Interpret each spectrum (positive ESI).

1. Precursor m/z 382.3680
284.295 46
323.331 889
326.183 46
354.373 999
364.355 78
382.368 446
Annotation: C24H48NO2+; most likely C24H47NO2 as [M+H]+. No structure assigned. Estimated probability 0.76. RT 37.2 min.
Annotated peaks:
  284.295 = C18H38NO+
  323.331 = C22H43O+
  354.373 = C23H48NO+
  364.355 = C24H46NO+
  382.368 = precursor

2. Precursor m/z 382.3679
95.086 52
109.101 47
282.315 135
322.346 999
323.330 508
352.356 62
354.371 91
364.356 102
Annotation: C24H48NO2+; most likely C24H47NO2 as [M+H]+. No structure assigned. Estimated probability 0.94. RT 38.3 min.
Annotated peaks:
  95.086 = C7H11+
  109.101 = C8H13+
  282.315 = C19H40N+
  322.346 = C22H44N+
  323.330 = C22H43O+
  352.356 = C23H46NO+
  354.371 = C23H48NO+
  364.356 = C24H46NO+

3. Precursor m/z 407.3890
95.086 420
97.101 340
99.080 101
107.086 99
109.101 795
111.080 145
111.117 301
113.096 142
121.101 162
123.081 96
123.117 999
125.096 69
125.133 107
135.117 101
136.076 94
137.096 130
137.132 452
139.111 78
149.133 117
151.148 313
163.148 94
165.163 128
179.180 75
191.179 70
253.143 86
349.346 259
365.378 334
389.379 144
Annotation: C27H51O2+; most likely C27H50O2 as [M+H]+. No structure assigned. Estimated probability 0.91. RT 38.4 min.
Annotated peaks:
  95.086 = C7H11+
  97.101 = C7H13+
  99.080 = C6H11O+
  107.086 = C8H11+
  109.101 = C8H13+
  111.080 = C7H11O+
  111.117 = C8H15+
  113.096 = C7H13O+
  121.101 = C9H13+
  123.081 = C8H11O+
  123.117 = C9H15+
  125.096 = C8H13O+
  125.133 = C9H17+
  135.117 = C10H15+
  137.096 = C9H13O+
  137.132 = C10H17+
  139.111 = C9H15O+
  149.133 = C11H17+
  151.148 = C11H19+
  163.148 = C12H19+
  165.163 = C12H21+
  179.180 = C13H23+
  191.179 = C14H23+
  349.346 = C24H45O+
  365.378 = C25H49O+
  389.379 = C27H49O+

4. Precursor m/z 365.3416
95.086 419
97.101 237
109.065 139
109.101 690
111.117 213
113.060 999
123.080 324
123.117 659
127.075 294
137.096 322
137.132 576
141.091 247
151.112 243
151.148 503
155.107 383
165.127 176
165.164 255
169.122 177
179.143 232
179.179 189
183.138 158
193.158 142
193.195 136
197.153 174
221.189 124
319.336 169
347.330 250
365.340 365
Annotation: Composition C24H45O2+; not identified further. Estimated probability 0.96. RT 38.9 min.
Annotated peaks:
  95.086 = C7H11+
  97.101 = C7H13+
  109.065 = C7H9O+
  109.101 = C8H13+
  111.117 = C8H15+
  113.060 = C6H9O2+
  123.080 = C8H11O+
  123.117 = C9H15+
  127.075 = C7H11O2+
  137.096 = C9H13O+
  137.132 = C10H17+
  141.091 = C8H13O2+
  151.112 = C10H15O+
  151.148 = C11H19+
  155.107 = C9H15O2+
  165.127 = C11H17O+
  165.164 = C12H21+
  169.122 = C10H17O2+
  179.143 = C12H19O+
  179.179 = C13H23+
  183.138 = C11H19O2+
  193.158 = C13H21O+
  193.195 = C14H25+
  197.153 = C12H21O2+
  221.189 = C15H25O+
  319.336 = C23H43+
  347.330 = C24H43O+
  365.340 = precursor

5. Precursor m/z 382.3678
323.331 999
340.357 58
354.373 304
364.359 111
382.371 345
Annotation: C24H48NO2+; most likely C24H47NO2 as [M+H]+. No structure assigned. Estimated probability 0.94. RT 39.4 min.
Annotated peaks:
  323.331 = C22H43O+
  340.357 = C22H46NO+
  354.373 = C23H48NO+
  364.359 = C24H46NO+
  382.371 = precursor

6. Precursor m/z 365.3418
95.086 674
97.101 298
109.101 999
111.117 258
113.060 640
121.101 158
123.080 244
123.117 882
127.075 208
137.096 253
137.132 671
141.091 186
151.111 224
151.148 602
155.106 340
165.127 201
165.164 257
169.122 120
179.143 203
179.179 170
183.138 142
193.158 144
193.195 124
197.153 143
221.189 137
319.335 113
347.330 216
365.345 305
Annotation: Composition C24H45O2+; not identified further. Estimated probability 0.96. RT 40.0 min.
Annotated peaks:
  95.086 = C7H11+
  97.101 = C7H13+
  109.101 = C8H13+
  111.117 = C8H15+
  113.060 = C6H9O2+
  121.101 = C9H13+
  123.080 = C8H11O+
  123.117 = C9H15+
  127.075 = C7H11O2+
  137.096 = C9H13O+
  137.132 = C10H17+
  141.091 = C8H13O2+
  151.111 = C10H15O+
  151.148 = C11H19+
  155.106 = C9H15O2+
  165.127 = C11H17O+
  165.164 = C12H21+
  169.122 = C10H17O2+
  179.143 = C12H19O+
  179.179 = C13H23+
  183.138 = C11H19O2+
  193.158 = C13H21O+
  193.195 = C14H25+
  197.153 = C12H21O2+
  221.189 = C15H25O+
  319.335 = C23H43+
  347.330 = C24H43O+
  365.345 = precursor

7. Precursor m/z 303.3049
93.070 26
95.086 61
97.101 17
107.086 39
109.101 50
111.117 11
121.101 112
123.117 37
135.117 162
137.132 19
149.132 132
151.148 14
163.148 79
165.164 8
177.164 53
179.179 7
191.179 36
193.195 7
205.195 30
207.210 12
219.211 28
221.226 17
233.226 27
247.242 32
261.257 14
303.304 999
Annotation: Composition C22H39+; not identified further. Estimated probability 1.00. RT 40.5 min.
Possible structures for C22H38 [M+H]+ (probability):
  CCC=CCC=CCC=CCC=CCCCCCCCCC (in silico), p=0.11
  none of these, p=0.89
Annotated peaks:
  93.070 = C7H9+
  95.086 = C7H11+
  97.101 = C7H13+
  107.086 = C8H11+
  109.101 = C8H13+
  111.117 = C8H15+
  121.101 = C9H13+
  123.117 = C9H15+
  135.117 = C10H15+
  137.132 = C10H17+
  149.132 = C11H17+
  151.148 = C11H19+
  163.148 = C12H19+
  165.164 = C12H21+
  177.164 = C13H21+
  179.179 = C13H23+
  191.179 = C14H23+
  193.195 = C14H25+
  205.195 = C15H25+
  207.210 = C15H27+
  219.211 = C16H27+
  221.226 = C16H29+
  233.226 = C17H29+
  247.242 = C18H31+
  261.257 = C19H33+
  303.304 = precursor

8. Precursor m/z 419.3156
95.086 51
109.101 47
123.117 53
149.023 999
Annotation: C26H43O4+; most likely C26H42O4 as [M+H]+. No structure assigned. Likely class: Benzene and substituted derivatives. Estimated probability 0.94. RT 41.1 min.
Possible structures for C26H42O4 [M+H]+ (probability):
  Diisononyl phthalate, CC(C)CCCCCCOC(=O)c1ccccc1C(=O)OCCCCCCC(C)C, p=0.30
  Octyl decyl phthalate, CCCCCCCCCCOC(=O)c1ccccc1C(=O)OCCCCCCCC, p=0.03
  Dinonyl phthalate, CCCCCCCCCOC(=O)c1ccccc1C(=O)OCCCCCCCCC, p=0.03
  none of these, p=0.64
Annotated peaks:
  95.086 = C7H11+
  109.101 = C8H13+
  123.117 = C9H15+
  149.023 = C8H5O3+

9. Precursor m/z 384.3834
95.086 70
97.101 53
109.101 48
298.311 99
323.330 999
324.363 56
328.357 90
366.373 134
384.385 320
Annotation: C24H50NO2+; most likely C24H49NO2 as [M+H]+. No structure assigned. Estimated probability 0.79. RT 41.1 min.
Possible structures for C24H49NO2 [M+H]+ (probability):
  NAE 22:0, CCCCCCCCCCCCCCCCCCCCCC(=O)NCCO, p=0.29
  none of these, p=0.71
Annotated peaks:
  95.086 = C7H11+
  97.101 = C7H13+
  109.101 = C8H13+
  298.311 = C19H40NO+
  323.330 = C22H43O+
  324.363 = C22H46N+
  328.357 = C21H46NO+
  366.373 = C24H48NO+
  384.385 = precursor

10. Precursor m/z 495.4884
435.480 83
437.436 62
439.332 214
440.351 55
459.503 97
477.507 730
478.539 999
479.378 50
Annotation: Unassigned. RT 41.2 min.

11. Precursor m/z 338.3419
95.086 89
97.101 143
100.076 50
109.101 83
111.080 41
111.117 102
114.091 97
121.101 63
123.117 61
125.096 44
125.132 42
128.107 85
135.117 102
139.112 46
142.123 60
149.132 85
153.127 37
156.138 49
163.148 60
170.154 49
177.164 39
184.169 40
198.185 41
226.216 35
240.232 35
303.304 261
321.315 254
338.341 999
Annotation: C22H44NO+; most likely C22H43NO as [M+H]+. No structure assigned. Likely class: Fatty Acyls. Estimated probability 0.97. RT 42.2 min.
Annotated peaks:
  95.086 = C7H11+
  97.101 = C7H13+
  100.076 = C5H10NO+
  109.101 = C8H13+
  111.080 = C7H11O+
  111.117 = C8H15+
  114.091 = C6H12NO+
  121.101 = C9H13+
  123.117 = C9H15+
  125.096 = C8H13O+
  125.132 = C9H17+
  128.107 = C7H14NO+
  135.117 = C10H15+
  139.112 = C9H15O+
  142.123 = C8H16NO+
  149.132 = C11H17+
  153.127 = C10H17O+
  156.138 = C9H18NO+
  163.148 = C12H19+
  170.154 = C10H20NO+
  177.164 = C13H21+
  184.169 = C11H22NO+
  198.185 = C12H24NO+
  226.216 = C14H28NO+
  240.232 = C15H30NO+
  303.304 = C22H39+
  321.315 = C22H41O+
  338.341 = precursor

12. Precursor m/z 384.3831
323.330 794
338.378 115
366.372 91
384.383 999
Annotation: C24H50NO2+; most likely C24H49NO2 as [M+H]+. No structure assigned. Estimated probability 0.81. RT 42.2 min.
Possible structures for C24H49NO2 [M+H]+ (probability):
  NAE 22:0, CCCCCCCCCCCCCCCCCCCCCC(=O)NCCO, p=0.29
  none of these, p=0.71
Annotated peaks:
  323.330 = C22H43O+
  338.378 = C23H48N+
  366.372 = C24H48NO+
  384.383 = precursor

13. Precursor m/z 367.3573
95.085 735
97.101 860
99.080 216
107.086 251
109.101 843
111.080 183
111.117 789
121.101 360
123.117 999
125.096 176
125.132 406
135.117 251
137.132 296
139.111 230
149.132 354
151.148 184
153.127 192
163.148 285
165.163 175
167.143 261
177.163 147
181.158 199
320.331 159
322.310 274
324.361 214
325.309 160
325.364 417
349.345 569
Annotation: Lipid FA 24:1 (C24H46O2, [M+H]+); chains and positions are not fixed. Estimated probability 0.92. RT 42.4 min.
Annotated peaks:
  95.085 = C7H11+
  97.101 = C7H13+
  99.080 = C6H11O+
  107.086 = C8H11+
  109.101 = C8H13+
  111.080 = C7H11O+
  111.117 = C8H15+
  121.101 = C9H13+
  123.117 = C9H15+
  125.096 = C8H13O+
  125.132 = C9H17+
  135.117 = C10H15+
  137.132 = C10H17+
  139.111 = C9H15O+
  149.132 = C11H17+
  151.148 = C11H19+
  153.127 = C10H17O+
  163.148 = C12H19+
  165.163 = C12H21+
  167.143 = C11H19O+
  177.163 = C13H21+
  181.158 = C12H21O+
  325.309 = C21H41O2+
  349.345 = C24H45O+

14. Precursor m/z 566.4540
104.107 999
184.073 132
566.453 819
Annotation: Composition C30H65NO6P+; not identified further. Likely class: Glycerophospholipids. Estimated probability 1.00. RT 44.5 min.
Annotated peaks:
  104.107 = C5H14NO+
  184.073 = C5H15NO4P+
  566.453 = precursor

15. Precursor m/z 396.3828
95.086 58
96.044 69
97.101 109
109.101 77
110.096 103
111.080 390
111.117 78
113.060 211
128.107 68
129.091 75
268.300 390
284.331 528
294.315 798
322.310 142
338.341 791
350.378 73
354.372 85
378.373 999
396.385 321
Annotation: Ion C25H50NO2+; neutral C25H49NO2, RDBE 2; structure open. RT 44.7 min.
Annotated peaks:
  95.086 = C7H11+
  96.044 = C5H6NO+
  97.101 = C7H13+
  109.101 = C8H13+
  110.096 = C7H12N+
  111.080 = C7H11O+
  111.117 = C8H15+
  113.060 = C6H9O2+
  128.107 = C7H14NO+
  129.091 = C7H13O2+
  268.300 = C18H38N+
  284.331 = C19H42N+
  294.315 = C20H40N+
  322.310 = C21H40NO+
  338.341 = C22H44NO+
  350.378 = C24H48N+
  354.372 = C23H48NO+
  378.373 = C25H48NO+
  396.385 = precursor

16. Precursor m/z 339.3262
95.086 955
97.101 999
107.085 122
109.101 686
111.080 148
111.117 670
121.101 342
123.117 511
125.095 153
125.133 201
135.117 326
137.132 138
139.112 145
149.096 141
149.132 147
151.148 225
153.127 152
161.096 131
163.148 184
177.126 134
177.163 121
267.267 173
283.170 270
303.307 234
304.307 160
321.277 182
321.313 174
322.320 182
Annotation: Composition C22H43O2+; not identified further. Estimated probability 0.98. RT 45.0 min.
Annotated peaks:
  95.086 = C7H11+
  97.101 = C7H13+
  107.085 = C8H11+
  109.101 = C8H13+
  111.080 = C7H11O+
  111.117 = C8H15+
  121.101 = C9H13+
  123.117 = C9H15+
  125.095 = C8H13O+
  125.133 = C9H17+
  135.117 = C10H15+
  137.132 = C10H17+
  139.112 = C9H15O+
  149.132 = C11H17+
  151.148 = C11H19+
  153.127 = C10H17O+
  163.148 = C12H19+
  177.163 = C13H21+
  267.267 = C18H35O+
  321.313 = C22H41O+

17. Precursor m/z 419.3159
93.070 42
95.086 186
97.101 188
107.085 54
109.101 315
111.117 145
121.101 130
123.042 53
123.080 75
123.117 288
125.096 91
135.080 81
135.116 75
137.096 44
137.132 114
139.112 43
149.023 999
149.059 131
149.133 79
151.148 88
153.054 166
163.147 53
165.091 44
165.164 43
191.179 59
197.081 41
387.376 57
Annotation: C26H43O4+; most likely C26H42O4 as [M+H]+. No structure assigned. Likely class: Benzene and substituted derivatives. Estimated probability 0.90. RT 45.3 min.
Possible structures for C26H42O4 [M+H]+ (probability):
  Diisononyl phthalate, CC(C)CCCCCCOC(=O)c1ccccc1C(=O)OCCCCCCC(C)C, p=0.24
  2-(16-methylheptadecoxycarbonyl)benzoic acid, CC(C)CCCCCCCCCCCCCCCOC(=O)c1ccccc1C(=O)O, p=0.07
  2-octadecoxycarbonylbenzoic acid, CCCCCCCCCCCCCCCCCCOC(=O)c1ccccc1C(=O)O, p=0.06
  Octyl decyl phthalate, CCCCCCCCCCOC(=O)c1ccccc1C(=O)OCCCCCCCC, p=0.04
  bis(2,3-dimethylheptan-2-yl) benzene-1,2-dicarboxylate, CCCCC(C)C(C)(C)OC(=O)c1ccccc1C(=O)OC(C)(C)C(C)CCCC, p=0.03
  none of these, p=0.56
Annotated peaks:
  93.070 = C7H9+
  95.086 = C7H11+
  97.101 = C7H13+
  107.085 = C8H11+
  109.101 = C8H13+
  111.117 = C8H15+
  121.101 = C9H13+
  123.080 = C8H11O+
  123.117 = C9H15+
  125.096 = C8H13O+
  135.080 = C9H11O+
  135.116 = C10H15+
  137.096 = C9H13O+
  137.132 = C10H17+
  139.112 = C9H15O+
  149.023 = C8H5O3+
  149.059 = C9H9O2+
  149.133 = C11H17+
  151.148 = C11H19+
  153.054 = C8H9O3+
  163.147 = C12H19+
  165.091 = C10H13O2+
  165.164 = C12H21+
  191.179 = C14H23+
  197.081 = C10H13O4+

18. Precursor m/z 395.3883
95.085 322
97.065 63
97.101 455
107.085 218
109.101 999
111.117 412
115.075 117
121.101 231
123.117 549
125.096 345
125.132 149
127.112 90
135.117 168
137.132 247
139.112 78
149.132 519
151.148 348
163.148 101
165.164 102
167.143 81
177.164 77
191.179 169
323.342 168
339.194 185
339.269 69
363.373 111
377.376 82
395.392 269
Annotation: C26H51O2+; most likely C26H50O2 as [M+H]+. No structure assigned. Estimated probability 0.77. RT 45.7 min.
Annotated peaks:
  95.085 = C7H11+
  97.065 = C6H9O+
  97.101 = C7H13+
  107.085 = C8H11+
  109.101 = C8H13+
  111.117 = C8H15+
  115.075 = C6H11O2+
  121.101 = C9H13+
  123.117 = C9H15+
  125.096 = C8H13O+
  125.132 = C9H17+
  127.112 = C8H15O+
  135.117 = C10H15+
  137.132 = C10H17+
  139.112 = C9H15O+
  149.132 = C11H17+
  151.148 = C11H19+
  163.148 = C12H19+
  165.164 = C12H21+
  167.143 = C11H19O+
  177.164 = C13H21+
  191.179 = C14H23+
  377.376 = C26H49O+
  395.392 = precursor

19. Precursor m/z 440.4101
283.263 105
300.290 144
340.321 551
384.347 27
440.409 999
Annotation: C27H54NO3+; most likely C27H53NO3 as [M+H]+. No structure assigned. Estimated probability 0.94. RT 46.1 min.
Possible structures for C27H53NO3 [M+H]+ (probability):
  CCCCCCCCCCCCCCCC(=O)OCCN1C(C)(C)CC(O)CC1(C)C (in silico), p=0.20
  none of these, p=0.80
Annotated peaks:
  283.263 = C18H35O2+
  300.290 = C18H38NO2+
  340.321 = C21H42NO2+
  384.347 = C23H46NO3+
  440.409 = precursor

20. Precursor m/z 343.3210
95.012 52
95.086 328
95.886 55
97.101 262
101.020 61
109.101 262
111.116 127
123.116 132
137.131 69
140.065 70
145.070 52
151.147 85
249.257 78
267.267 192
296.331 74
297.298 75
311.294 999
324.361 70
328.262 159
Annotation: C21H43O3+; most likely C21H42O3 as [M+H]+. No structure assigned. Estimated probability 0.97. RT 46.2 min.
Annotated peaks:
  95.086 = C7H11+
  97.101 = C7H13+
  109.101 = C8H13+
  111.116 = C8H15+
  123.116 = C9H15+
  151.147 = C11H19+
  249.257 = C18H33+
  267.267 = C18H35O+
  311.294 = C20H39O2+

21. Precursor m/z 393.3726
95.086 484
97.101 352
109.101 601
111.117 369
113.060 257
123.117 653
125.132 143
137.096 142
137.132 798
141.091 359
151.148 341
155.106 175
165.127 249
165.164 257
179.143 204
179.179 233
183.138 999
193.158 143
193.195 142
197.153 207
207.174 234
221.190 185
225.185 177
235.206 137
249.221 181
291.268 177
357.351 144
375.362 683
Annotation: Best ion formula, uncertain: C26H49O2+. Estimated probability 0.82. RT 46.5 min.
Annotated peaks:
  95.086 = C7H11+
  97.101 = C7H13+
  109.101 = C8H13+
  111.117 = C8H15+
  113.060 = C6H9O2+
  123.117 = C9H15+
  125.132 = C9H17+
  137.096 = C9H13O+
  137.132 = C10H17+
  141.091 = C8H13O2+
  151.148 = C11H19+
  155.106 = C9H15O2+
  165.127 = C11H17O+
  165.164 = C12H21+
  179.143 = C12H19O+
  179.179 = C13H23+
  183.138 = C11H19O2+
  193.158 = C13H21O+
  193.195 = C14H25+
  197.153 = C12H21O2+
  207.174 = C14H23O+
  221.190 = C15H25O+
  225.185 = C14H25O2+
  235.206 = C16H27O+
  249.221 = C17H29O+
  291.268 = C20H35O+
  357.351 = C26H45+
  375.362 = C26H47O+

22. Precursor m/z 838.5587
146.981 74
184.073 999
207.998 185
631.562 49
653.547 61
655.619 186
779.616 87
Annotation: Lipid PS 40:5 (C46H80NO10P, [M+H]+); chains and positions are not fixed. Estimated probability 0.92. RT 46.5 min.
Annotated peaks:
  184.073 = C5H15NO4P+

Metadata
Species: Homo sapiens
MS platform: LTQ Orbitrap Velos
Study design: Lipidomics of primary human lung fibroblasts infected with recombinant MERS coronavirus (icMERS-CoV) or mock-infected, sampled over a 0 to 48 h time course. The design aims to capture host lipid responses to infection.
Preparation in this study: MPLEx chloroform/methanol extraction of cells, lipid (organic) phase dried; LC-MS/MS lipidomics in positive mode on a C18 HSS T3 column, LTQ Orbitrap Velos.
This injection: treatment: mock infection (control); method: lipidomics LC-MS/MS, HSST3 column, positive mode; material: primary lung fibroblasts; time: 36 h
Dataset: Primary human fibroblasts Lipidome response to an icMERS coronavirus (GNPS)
